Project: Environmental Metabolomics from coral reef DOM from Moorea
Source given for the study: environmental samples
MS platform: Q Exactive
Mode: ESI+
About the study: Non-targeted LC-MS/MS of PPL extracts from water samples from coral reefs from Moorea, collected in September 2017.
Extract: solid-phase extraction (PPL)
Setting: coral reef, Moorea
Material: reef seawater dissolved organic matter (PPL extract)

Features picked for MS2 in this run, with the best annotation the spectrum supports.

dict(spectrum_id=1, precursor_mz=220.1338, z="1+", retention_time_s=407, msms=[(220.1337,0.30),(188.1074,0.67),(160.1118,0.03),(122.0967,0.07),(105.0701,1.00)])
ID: C13H18NO2+; most likely C13H17NO2 as [M+H]+. No structure assigned.
Fragment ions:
- m/z 105.0701 C8H9+
- m/z 122.0967 C8H12N+
- m/z 188.1074 C12H14NO+
- m/z 220.1337 precursor

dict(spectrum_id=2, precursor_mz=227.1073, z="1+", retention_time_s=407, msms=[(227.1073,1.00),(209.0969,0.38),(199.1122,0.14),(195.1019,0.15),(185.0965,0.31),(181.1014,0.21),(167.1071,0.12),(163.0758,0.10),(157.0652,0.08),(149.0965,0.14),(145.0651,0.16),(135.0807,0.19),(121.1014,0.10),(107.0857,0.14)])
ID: Composition C15H15O2+; not identified further.
Fragment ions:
- m/z 107.0857 C8H11+
- m/z 135.0807 C9H11O+
- m/z 145.0651 C10H9O+
- m/z 157.0652 C11H9O+
- m/z 163.0758 C10H11O2+
- m/z 181.1014 C14H13+
- m/z 185.0965 C13H13O+
- m/z 199.1122 C14H15O+
- m/z 209.0969 C15H13O+
- m/z 227.1073 precursor

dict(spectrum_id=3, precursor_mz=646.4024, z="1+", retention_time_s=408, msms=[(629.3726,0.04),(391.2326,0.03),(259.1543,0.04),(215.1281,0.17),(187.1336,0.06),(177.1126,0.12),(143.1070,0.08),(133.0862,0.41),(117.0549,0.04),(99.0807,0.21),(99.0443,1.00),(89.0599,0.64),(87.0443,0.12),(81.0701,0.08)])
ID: C29H60NO14+; most likely C29H56O14 as [M+NH4]+. No structure assigned. Class: Carboxylic acids and derivatives.
Possible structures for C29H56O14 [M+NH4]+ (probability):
- C#CCOCCOCCOCCOCCOCCOCCOCCOCCOCCOCCOCCOCCOCCO: 0.21
- not listed: 0.79
Fragment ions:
- m/z 81.0701 C6H9+
- m/z 87.0443 C4H7O2+
- m/z 89.0599 C4H9O2+
- m/z 99.0443 C5H7O2+
- m/z 99.0807 C6H11O+
- m/z 117.0549 C5H9O3+
- m/z 133.0862 C6H13O3+
- m/z 143.1070 C8H15O2+
- m/z 177.1126 C8H17O4+
- m/z 187.1336 C10H19O3+
- m/z 215.1281 C11H19O4+
- m/z 259.1543 C13H23O5+

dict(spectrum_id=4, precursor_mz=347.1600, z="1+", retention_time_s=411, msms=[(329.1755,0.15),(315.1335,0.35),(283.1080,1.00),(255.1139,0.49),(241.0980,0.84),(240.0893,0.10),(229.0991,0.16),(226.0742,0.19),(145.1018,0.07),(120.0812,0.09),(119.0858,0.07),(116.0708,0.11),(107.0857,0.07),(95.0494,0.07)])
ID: C18H23N2O5+; most likely C18H22N2O5 as [M+H]+. No structure assigned.
Fragment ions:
- m/z 95.0494 C6H7O+
- m/z 107.0857 C8H11+
- m/z 116.0708 C5H10NO2+
- m/z 119.0858 C9H11+
- m/z 120.0812 C8H10N+
- m/z 145.1018 C11H13+
- m/z 226.0742 C13H10N2O2+•
- m/z 241.0980 C14H13N2O2+
- m/z 255.1139 C15H15N2O2+
- m/z 283.1080 C16H15N2O3+

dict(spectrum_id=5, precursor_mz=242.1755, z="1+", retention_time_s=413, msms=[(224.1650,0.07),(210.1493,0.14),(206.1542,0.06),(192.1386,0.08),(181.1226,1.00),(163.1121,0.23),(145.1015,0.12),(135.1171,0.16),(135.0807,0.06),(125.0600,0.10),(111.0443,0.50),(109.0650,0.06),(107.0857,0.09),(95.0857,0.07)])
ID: Composition C13H24NO3+; not identified further.
Fragment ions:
- m/z 95.0857 C7H11+
- m/z 107.0857 C8H11+
- m/z 109.0650 C7H9O+
- m/z 111.0443 C6H7O2+
- m/z 125.0600 C7H9O2+
- m/z 135.1171 C10H15+
- m/z 145.1015 C11H13+
- m/z 163.1121 C11H15O+
- m/z 181.1226 C11H17O2+
- m/z 192.1386 C12H18NO+
- m/z 206.1542 C13H20NO+
- m/z 210.1493 C12H20NO2+
- m/z 224.1650 C13H22NO2+

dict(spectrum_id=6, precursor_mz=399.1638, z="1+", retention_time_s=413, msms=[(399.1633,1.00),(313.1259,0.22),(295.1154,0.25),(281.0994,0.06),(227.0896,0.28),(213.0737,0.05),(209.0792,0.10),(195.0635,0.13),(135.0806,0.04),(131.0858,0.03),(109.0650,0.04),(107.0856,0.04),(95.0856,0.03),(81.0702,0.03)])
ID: C17H28NaO9+; most likely C17H28O9 as [M+Na]+. No structure assigned. Class: Carboxylic acids and derivatives.
Possible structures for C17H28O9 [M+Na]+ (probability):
- COC(=O)CC(C)OC(=O)CC(C)OC(=O)CC(C)OC(=O)CC(C)O (in silico): 0.10
- not listed: 0.90
Fragment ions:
- m/z 81.0702 C6H9+
- m/z 95.0856 C7H11+
- m/z 107.0856 C8H11+
- m/z 109.0650 C7H9O+
- m/z 131.0858 C10H11+
- m/z 135.0806 C9H11O+
- m/z 195.0635 C8H12NaO4+
- m/z 209.0792 C9H14NaO4+
- m/z 213.0737 C8H14NaO5+
- m/z 227.0896 C9H16NaO5+
- m/z 281.0994 C12H18NaO6+
- m/z 295.1154 C13H20NaO6+
- m/z 313.1259 C13H22NaO7+
- m/z 399.1633 precursor

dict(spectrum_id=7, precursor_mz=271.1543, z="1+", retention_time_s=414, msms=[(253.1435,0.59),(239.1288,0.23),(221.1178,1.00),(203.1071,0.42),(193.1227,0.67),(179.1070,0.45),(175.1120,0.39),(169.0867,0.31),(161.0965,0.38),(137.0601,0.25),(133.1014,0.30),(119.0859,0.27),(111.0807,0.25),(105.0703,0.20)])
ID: Composition C14H23O5+; not identified further.
Fragment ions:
- m/z 105.0703 C8H9+
- m/z 111.0807 C7H11O+
- m/z 119.0859 C9H11+
- m/z 133.1014 C10H13+
- m/z 137.0601 C8H9O2+
- m/z 161.0965 C11H13O+
- m/z 169.0867 C9H13O3+
- m/z 175.1120 C12H15O+
- m/z 179.1070 C11H15O2+
- m/z 193.1227 C12H17O2+
- m/z 203.1071 C13H15O2+
- m/z 221.1178 C13H17O3+
- m/z 239.1288 C13H19O4+
- m/z 253.1435 C14H21O4+

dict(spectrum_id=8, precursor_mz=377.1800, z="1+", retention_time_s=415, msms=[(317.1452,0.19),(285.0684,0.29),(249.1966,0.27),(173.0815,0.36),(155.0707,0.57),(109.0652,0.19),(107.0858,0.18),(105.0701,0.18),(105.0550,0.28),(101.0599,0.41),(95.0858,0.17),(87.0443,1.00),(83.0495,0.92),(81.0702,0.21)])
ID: C17H29O9+; most likely C17H28O9 as [M+H]+. No structure assigned.
Fragment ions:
- m/z 81.0702 C6H9+
- m/z 83.0495 C5H7O+
- m/z 87.0443 C4H7O2+
- m/z 95.0858 C7H11+
- m/z 101.0599 C5H9O2+
- m/z 105.0550 C4H9O3+
- m/z 105.0701 C8H9+
- m/z 107.0858 C8H11+
- m/z 109.0652 C7H9O+
- m/z 155.0707 C8H11O3+
- m/z 173.0815 C8H13O4+

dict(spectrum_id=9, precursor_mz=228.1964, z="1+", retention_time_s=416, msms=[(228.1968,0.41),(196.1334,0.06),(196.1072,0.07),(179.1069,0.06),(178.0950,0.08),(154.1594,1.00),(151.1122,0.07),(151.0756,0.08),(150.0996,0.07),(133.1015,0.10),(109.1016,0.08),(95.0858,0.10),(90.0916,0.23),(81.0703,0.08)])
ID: Composition C13H26NO2+; not identified further.
Fragment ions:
- m/z 81.0703 C6H9+
- m/z 90.0916 C4H12NO+
- m/z 95.0858 C7H11+
- m/z 109.1016 C8H13+
- m/z 133.1015 C10H13+
- m/z 151.1122 C10H15O+
- m/z 154.1594 C10H20N+
- m/z 228.1968 precursor

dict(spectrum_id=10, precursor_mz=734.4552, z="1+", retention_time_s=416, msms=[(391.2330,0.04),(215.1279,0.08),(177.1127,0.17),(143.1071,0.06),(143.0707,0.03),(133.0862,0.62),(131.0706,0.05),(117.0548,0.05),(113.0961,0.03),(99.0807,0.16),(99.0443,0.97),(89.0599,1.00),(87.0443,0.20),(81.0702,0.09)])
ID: C33H68NO16+; most likely C33H64O16 as [M+NH4]+. No structure assigned.
Fragment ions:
- m/z 81.0702 C6H9+
- m/z 87.0443 C4H7O2+
- m/z 89.0599 C4H9O2+
- m/z 99.0443 C5H7O2+
- m/z 99.0807 C6H11O+
- m/z 117.0548 C5H9O3+
- m/z 131.0706 C6H11O3+
- m/z 133.0862 C6H13O3+
- m/z 143.1071 C8H15O2+
- m/z 177.1127 C8H17O4+
- m/z 215.1279 C11H19O4+
- m/z 391.2330 C19H35O8+

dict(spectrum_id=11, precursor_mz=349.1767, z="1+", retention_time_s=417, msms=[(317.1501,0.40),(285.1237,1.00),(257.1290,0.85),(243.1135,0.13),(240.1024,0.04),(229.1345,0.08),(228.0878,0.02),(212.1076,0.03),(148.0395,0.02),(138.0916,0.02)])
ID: C18H25N2O5+; most likely C18H24N2O5 as [M+H]+. No structure assigned.
Fragment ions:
- m/z 229.1345 C14H17N2O+
- m/z 240.1024 C15H14NO2+
- m/z 243.1135 C14H15N2O2+
- m/z 257.1290 C15H17N2O2+
- m/z 285.1237 C16H17N2O3+
- m/z 317.1501 C17H21N2O4+

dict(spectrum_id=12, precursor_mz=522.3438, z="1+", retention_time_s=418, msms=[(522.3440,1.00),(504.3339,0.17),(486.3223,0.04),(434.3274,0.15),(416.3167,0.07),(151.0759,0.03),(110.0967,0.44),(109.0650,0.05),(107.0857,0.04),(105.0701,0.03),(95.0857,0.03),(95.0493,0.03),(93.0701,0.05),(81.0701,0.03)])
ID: Composition C29H48NO7+; not identified further.
Fragment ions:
- m/z 81.0701 C6H9+
- m/z 93.0701 C7H9+
- m/z 95.0493 C6H7O+
- m/z 95.0857 C7H11+
- m/z 105.0701 C8H9+
- m/z 107.0857 C8H11+
- m/z 109.0650 C7H9O+
- m/z 110.0967 C7H12N+
- m/z 151.0759 C9H11O2+
- m/z 416.3167 C26H42NO3+
- m/z 434.3274 C26H44NO4+
- m/z 486.3223 C29H44NO5+
- m/z 504.3339 C29H46NO6+
- m/z 522.3440 precursor

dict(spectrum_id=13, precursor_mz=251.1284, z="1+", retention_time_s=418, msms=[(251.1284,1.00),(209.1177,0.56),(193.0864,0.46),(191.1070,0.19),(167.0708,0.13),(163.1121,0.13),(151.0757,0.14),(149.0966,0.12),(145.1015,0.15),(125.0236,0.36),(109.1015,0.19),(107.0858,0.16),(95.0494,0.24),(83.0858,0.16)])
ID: Composition C14H19O4+; not identified further.
Fragment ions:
- m/z 83.0858 C6H11+
- m/z 95.0494 C6H7O+
- m/z 107.0858 C8H11+
- m/z 109.1015 C8H13+
- m/z 125.0236 C6H5O3+
- m/z 145.1015 C11H13+
- m/z 149.0966 C10H13O+
- m/z 151.0757 C9H11O2+
- m/z 163.1121 C11H15O+
- m/z 167.0708 C9H11O3+
- m/z 191.1070 C12H15O2+
- m/z 193.0864 C11H13O3+
- m/z 209.1177 C12H17O3+
- m/z 251.1284 precursor

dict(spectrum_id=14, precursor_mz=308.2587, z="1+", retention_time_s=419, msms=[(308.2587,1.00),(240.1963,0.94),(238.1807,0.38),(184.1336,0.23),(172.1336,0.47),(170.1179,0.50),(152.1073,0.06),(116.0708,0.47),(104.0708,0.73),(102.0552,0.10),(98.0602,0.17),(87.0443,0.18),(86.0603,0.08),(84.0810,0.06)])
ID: Composition C19H34NO2+; not identified further.
Fragment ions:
- m/z 84.0810 C5H10N+
- m/z 86.0603 C4H8NO+
- m/z 87.0443 C4H7O2+
- m/z 98.0602 C5H8NO+
- m/z 102.0552 C4H8NO2+
- m/z 104.0708 C4H10NO2+
- m/z 116.0708 C5H10NO2+
- m/z 152.1073 C9H14NO+
- m/z 170.1179 C9H16NO2+
- m/z 172.1336 C9H18NO2+
- m/z 184.1336 C10H18NO2+
- m/z 238.1807 C14H24NO2+
- m/z 240.1963 C14H26NO2+
- m/z 308.2587 precursor

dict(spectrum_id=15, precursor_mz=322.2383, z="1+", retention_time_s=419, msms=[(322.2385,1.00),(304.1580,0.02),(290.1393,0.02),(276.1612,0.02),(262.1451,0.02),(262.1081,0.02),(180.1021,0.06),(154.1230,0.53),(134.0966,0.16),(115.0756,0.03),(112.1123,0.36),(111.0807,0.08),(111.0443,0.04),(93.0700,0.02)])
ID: Composition C19H32NO3+; not identified further.
Fragment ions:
- m/z 111.0443 C6H7O2+
- m/z 111.0807 C7H11O+
- m/z 112.1123 C7H14N+
- m/z 115.0756 C6H11O2+
- m/z 134.0966 C9H12N+
- m/z 154.1230 C9H16NO+
- m/z 180.1021 C10H14NO2+
- m/z 322.2385 precursor

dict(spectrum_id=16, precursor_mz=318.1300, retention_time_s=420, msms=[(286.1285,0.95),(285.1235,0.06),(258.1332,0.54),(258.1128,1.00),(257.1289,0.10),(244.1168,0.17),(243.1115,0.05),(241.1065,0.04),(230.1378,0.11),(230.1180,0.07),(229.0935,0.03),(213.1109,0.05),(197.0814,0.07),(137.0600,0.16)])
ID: Not annotated.

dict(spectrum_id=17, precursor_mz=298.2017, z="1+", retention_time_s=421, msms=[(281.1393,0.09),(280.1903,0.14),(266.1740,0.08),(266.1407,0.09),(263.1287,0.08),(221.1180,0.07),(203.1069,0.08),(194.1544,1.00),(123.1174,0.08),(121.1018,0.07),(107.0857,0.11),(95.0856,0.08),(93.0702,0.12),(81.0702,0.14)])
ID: Composition C16H28NO4+; not identified further.
Fragment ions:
- m/z 81.0702 C6H9+
- m/z 93.0702 C7H9+
- m/z 95.0856 C7H11+
- m/z 107.0857 C8H11+
- m/z 121.1018 C9H13+
- m/z 123.1174 C9H15+
- m/z 194.1544 C12H20NO+
- m/z 203.1069 C13H15O2+
- m/z 221.1180 C13H17O3+
- m/z 280.1903 C16H26NO3+

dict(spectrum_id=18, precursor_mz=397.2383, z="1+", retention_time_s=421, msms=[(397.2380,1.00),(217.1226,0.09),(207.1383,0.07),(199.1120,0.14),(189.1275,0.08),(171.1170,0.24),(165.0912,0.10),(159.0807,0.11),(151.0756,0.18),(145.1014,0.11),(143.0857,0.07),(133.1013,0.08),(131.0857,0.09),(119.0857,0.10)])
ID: C25H33O4+; most likely C25H32O4 as [M+H]+. No structure assigned. Class: Prenol lipids.
Fragment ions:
- m/z 119.0857 C9H11+
- m/z 131.0857 C10H11+
- m/z 133.1013 C10H13+
- m/z 143.0857 C11H11+
- m/z 145.1014 C11H13+
- m/z 151.0756 C9H11O2+
- m/z 159.0807 C11H11O+
- m/z 165.0912 C10H13O2+
- m/z 171.1170 C13H15+
- m/z 189.1275 C13H17O+
- m/z 199.1120 C14H15O+
- m/z 207.1383 C13H19O2+
- m/z 217.1226 C14H17O2+
- m/z 397.2380 precursor

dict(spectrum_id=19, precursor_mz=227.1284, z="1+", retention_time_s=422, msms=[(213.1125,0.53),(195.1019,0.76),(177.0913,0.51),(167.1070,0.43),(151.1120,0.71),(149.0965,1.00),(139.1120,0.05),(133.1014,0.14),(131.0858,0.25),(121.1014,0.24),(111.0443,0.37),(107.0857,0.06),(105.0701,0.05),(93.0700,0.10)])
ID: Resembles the [M+H]+ spectrum of Methyl jasmonate (CCC=CCC1C(=O)CCC1CC(=O)OC, m/z 225.1485); the precursor differs by +O -CH2. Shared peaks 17, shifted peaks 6. So [M+H]+ of C12H18O4. The link is tentative.
Fragment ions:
- m/z 93.0700 C7H9+
- m/z 105.0701 C8H9+
- m/z 107.0857 C8H11+
- m/z 111.0443 C6H7O2+
- m/z 121.1014 C9H13+
- m/z 131.0858 C10H11+
- m/z 133.1014 C10H13+
- m/z 149.0965 C10H13O+
- m/z 151.1120 C10H15O+
- m/z 167.1070 C10H15O2+
- m/z 177.0913 C11H13O2+
- m/z 195.1019 C11H15O3+

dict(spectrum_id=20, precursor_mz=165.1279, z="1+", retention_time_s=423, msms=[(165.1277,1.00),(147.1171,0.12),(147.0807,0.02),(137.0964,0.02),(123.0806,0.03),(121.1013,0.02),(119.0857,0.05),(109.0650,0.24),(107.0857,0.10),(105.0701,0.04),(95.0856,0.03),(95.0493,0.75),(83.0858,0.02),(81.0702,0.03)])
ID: Level 3: related to the [M+H]+ ion of Cashmeran, CC1C(C)(C)C2=C(C(=O)CCC2)C1(C)C, with -C3H6 (-42.0470 Da). (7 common, 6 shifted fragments) Likely C11H16O, observed as [M+H]+. The scaffold is a hypothesis.
Fragment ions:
- m/z 81.0702 C6H9+
- m/z 95.0493 C6H7O+
- m/z 95.0856 C7H11+
- m/z 105.0701 C8H9+
- m/z 107.0857 C8H11+
- m/z 109.0650 C7H9O+
- m/z 119.0857 C9H11+
- m/z 121.1013 C9H13+
- m/z 123.0806 C8H11O+
- m/z 137.0964 C9H13O+
- m/z 147.1171 C11H15+
- m/z 165.1277 precursor

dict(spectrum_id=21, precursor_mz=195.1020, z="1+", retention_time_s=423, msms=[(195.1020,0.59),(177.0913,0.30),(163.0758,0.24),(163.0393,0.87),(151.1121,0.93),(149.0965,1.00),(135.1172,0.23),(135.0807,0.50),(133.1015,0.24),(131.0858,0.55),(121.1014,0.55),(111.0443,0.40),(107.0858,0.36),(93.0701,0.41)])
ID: Composition C11H15O3+; not identified further. May be an in-source fragment of 19.
Fragment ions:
- m/z 93.0701 C7H9+
- m/z 107.0858 C8H11+
- m/z 111.0443 C6H7O2+
- m/z 121.1014 C9H13+
- m/z 131.0858 C10H11+
- m/z 133.1015 C10H13+
- m/z 135.0807 C9H11O+
- m/z 149.0965 C10H13O+
- m/z 151.1121 C10H15O+
- m/z 163.0758 C10H11O2+
- m/z 177.0913 C11H13O2+
- m/z 195.1020 precursor

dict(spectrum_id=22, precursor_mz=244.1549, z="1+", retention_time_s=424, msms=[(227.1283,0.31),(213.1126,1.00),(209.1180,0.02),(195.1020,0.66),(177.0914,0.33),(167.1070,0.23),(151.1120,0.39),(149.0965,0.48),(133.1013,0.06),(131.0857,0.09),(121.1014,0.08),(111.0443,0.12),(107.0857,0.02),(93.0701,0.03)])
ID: Composition C12H22NO4+; not identified further.
Fragment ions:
- m/z 111.0443 C6H7O2+
- m/z 121.1014 C9H13+
- m/z 131.0857 C10H11+
- m/z 133.1013 C10H13+
- m/z 149.0965 C10H13O+
- m/z 151.1120 C10H15O+
- m/z 167.1070 C10H15O2+
- m/z 177.0914 C11H13O2+
- m/z 195.1020 C11H15O3+
- m/z 213.1126 C11H17O4+
- m/z 227.1283 C12H19O4+

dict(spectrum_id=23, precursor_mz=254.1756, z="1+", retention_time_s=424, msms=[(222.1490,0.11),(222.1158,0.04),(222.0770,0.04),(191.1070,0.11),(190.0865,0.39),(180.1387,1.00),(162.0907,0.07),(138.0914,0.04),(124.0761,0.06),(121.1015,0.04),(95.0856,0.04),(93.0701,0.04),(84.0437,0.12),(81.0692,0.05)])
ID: C14H24NO3+; most likely C14H23NO3 as [M+H]+. No structure assigned.
Fragment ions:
- m/z 81.0692 C6H9+
- m/z 84.0437 C4H6NO+
- m/z 95.0856 C7H11+
- m/z 121.1015 C9H13+
- m/z 124.0761 C7H10NO+
- m/z 138.0914 C8H12NO+
- m/z 180.1387 C11H18NO+
- m/z 191.1070 C12H15O2+
- m/z 222.1490 C13H20NO2+

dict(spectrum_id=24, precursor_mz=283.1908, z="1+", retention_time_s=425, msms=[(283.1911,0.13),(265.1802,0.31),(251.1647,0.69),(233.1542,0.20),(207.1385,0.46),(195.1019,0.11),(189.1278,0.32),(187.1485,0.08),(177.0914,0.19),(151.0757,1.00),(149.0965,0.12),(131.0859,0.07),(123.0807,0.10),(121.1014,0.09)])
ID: C16H27O4+; most likely C16H26O4 as [M+H]+. No structure assigned.
Fragment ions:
- m/z 121.1014 C9H13+
- m/z 123.0807 C8H11O+
- m/z 131.0859 C10H11+
- m/z 149.0965 C10H13O+
- m/z 151.0757 C9H11O2+
- m/z 187.1485 C14H19+
- m/z 189.1278 C13H17O+
- m/z 195.1019 C11H15O3+
- m/z 207.1385 C13H19O2+
- m/z 233.1542 C15H21O2+
- m/z 251.1647 C15H23O3+
- m/z 265.1802 C16H25O3+
- m/z 283.1911 precursor

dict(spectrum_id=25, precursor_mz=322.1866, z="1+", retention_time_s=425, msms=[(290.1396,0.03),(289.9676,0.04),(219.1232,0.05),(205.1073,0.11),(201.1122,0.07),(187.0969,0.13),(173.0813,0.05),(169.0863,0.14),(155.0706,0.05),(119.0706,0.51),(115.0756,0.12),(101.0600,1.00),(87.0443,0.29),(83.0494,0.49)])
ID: C14H28NO7+; most likely C14H24O7 as [M+NH4]+. No structure assigned.
Fragment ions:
- m/z 83.0494 C5H7O+
- m/z 87.0443 C4H7O2+
- m/z 101.0600 C5H9O2+
- m/z 115.0756 C6H11O2+
- m/z 119.0706 C5H11O3+
- m/z 155.0706 C8H11O3+
- m/z 169.0863 C9H13O3+
- m/z 173.0813 C8H13O4+
- m/z 187.0969 C9H15O4+
- m/z 201.1122 C10H17O4+
- m/z 205.1073 C9H17O5+
- m/z 219.1232 C10H19O5+

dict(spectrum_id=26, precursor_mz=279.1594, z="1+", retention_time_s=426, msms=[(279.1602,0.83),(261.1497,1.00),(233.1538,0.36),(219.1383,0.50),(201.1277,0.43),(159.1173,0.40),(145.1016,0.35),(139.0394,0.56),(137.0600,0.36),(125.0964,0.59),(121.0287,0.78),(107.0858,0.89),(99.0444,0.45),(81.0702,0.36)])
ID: Composition C16H23O4+; not identified further.
Fragment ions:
- m/z 81.0702 C6H9+
- m/z 99.0444 C5H7O2+
- m/z 107.0858 C8H11+
- m/z 121.0287 C7H5O2+
- m/z 125.0964 C8H13O+
- m/z 137.0600 C8H9O2+
- m/z 139.0394 C7H7O3+
- m/z 145.1016 C11H13+
- m/z 159.1173 C12H15+
- m/z 201.1277 C14H17O+
- m/z 219.1383 C14H19O2+
- m/z 233.1538 C15H21O2+
- m/z 261.1497 C16H21O3+
- m/z 279.1602 precursor

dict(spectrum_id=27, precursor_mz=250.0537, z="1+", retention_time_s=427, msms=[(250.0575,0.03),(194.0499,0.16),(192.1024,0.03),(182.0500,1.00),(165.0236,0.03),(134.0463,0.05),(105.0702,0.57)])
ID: No confident match or formula.

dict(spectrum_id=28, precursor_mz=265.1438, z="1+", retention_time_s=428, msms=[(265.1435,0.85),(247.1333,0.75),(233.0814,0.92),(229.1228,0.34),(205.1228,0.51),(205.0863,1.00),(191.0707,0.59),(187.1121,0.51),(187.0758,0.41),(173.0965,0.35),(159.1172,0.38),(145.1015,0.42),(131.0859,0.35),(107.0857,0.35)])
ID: Composition C15H21O4+; not identified further.
Fragment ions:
- m/z 107.0857 C8H11+
- m/z 131.0859 C10H11+
- m/z 145.1015 C11H13+
- m/z 159.1172 C12H15+
- m/z 173.0965 C12H13O+
- m/z 187.0758 C12H11O2+
- m/z 187.1121 C13H15O+
- m/z 191.0707 C11H11O3+
- m/z 205.0863 C12H13O3+
- m/z 205.1228 C13H17O2+
- m/z 229.1228 C15H17O2+
- m/z 247.1333 C15H19O3+
- m/z 265.1435 precursor

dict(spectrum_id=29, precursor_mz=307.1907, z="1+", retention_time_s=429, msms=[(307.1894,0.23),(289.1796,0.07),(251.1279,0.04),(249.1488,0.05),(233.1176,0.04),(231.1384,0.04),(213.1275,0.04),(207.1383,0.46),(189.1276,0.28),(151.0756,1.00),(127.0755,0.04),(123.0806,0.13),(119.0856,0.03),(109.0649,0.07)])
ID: Composition C18H27O4+; not identified further.
Fragment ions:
- m/z 109.0649 C7H9O+
- m/z 123.0806 C8H11O+
- m/z 127.0755 C7H11O2+
- m/z 151.0756 C9H11O2+
- m/z 189.1276 C13H17O+
- m/z 207.1383 C13H19O2+
- m/z 249.1488 C15H21O3+
- m/z 289.1796 C18H25O3+
- m/z 307.1894 precursor

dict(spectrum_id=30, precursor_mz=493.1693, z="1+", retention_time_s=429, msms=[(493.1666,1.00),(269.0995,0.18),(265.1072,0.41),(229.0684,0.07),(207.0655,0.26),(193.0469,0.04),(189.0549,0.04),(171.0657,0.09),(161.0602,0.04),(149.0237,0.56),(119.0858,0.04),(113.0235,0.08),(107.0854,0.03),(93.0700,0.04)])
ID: C22H30NaO11+; most likely C22H30O11 as [M+Na]+. No structure assigned.
Fragment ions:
- m/z 93.0700 C7H9+
- m/z 107.0854 C8H11+
- m/z 113.0235 C5H5O3+
- m/z 119.0858 C9H11+
- m/z 149.0237 C8H5O3+
- m/z 161.0602 C10H9O2+
- m/z 171.0657 C8H11O4+
- m/z 189.0549 C11H9O3+
- m/z 193.0469 C8H10NaO4+
- m/z 207.0655 C11H11O4+
- m/z 229.0684 C8H14NaO6+
- m/z 265.1072 C14H17O5+
- m/z 269.0995 C11H18NaO6+
- m/z 493.1666 precursor

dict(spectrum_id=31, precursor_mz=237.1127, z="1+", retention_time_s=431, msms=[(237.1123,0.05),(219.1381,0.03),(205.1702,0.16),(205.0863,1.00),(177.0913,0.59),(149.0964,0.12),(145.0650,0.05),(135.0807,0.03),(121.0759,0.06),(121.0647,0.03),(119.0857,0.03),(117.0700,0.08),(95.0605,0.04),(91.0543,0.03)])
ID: Composition C13H17O4+; not identified further.
Fragment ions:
- m/z 117.0700 C9H9+
- m/z 145.0650 C10H9O+
- m/z 149.0964 C10H13O+
- m/z 177.0913 C11H13O2+
- m/z 205.0863 C12H13O3+
- m/z 237.1123 precursor

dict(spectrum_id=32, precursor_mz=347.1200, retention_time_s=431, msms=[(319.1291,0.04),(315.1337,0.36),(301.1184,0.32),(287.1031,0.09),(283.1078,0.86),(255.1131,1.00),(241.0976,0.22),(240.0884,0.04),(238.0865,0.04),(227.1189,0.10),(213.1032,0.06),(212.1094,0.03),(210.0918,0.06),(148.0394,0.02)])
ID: No annotation.

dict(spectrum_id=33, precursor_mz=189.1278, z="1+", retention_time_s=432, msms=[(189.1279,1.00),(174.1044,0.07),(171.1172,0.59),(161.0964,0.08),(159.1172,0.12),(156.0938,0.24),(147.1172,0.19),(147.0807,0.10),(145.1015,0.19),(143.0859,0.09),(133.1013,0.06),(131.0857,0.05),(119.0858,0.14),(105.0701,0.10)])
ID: Composition C13H17O+; not identified further. Co-elutes with 29, which gives this ion as a fragment: possibly formed in the source.
Fragment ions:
- m/z 105.0701 C8H9+
- m/z 119.0858 C9H11+
- m/z 131.0857 C10H11+
- m/z 133.1013 C10H13+
- m/z 143.0859 C11H11+
- m/z 145.1015 C11H13+
- m/z 147.0807 C10H11O+
- m/z 147.1172 C11H15+
- m/z 156.0938 C12H12+•
- m/z 159.1172 C12H15+
- m/z 161.0964 C11H13O+
- m/z 171.1172 C13H15+
- m/z 174.1044 C12H14O+•
- m/z 189.1279 precursor
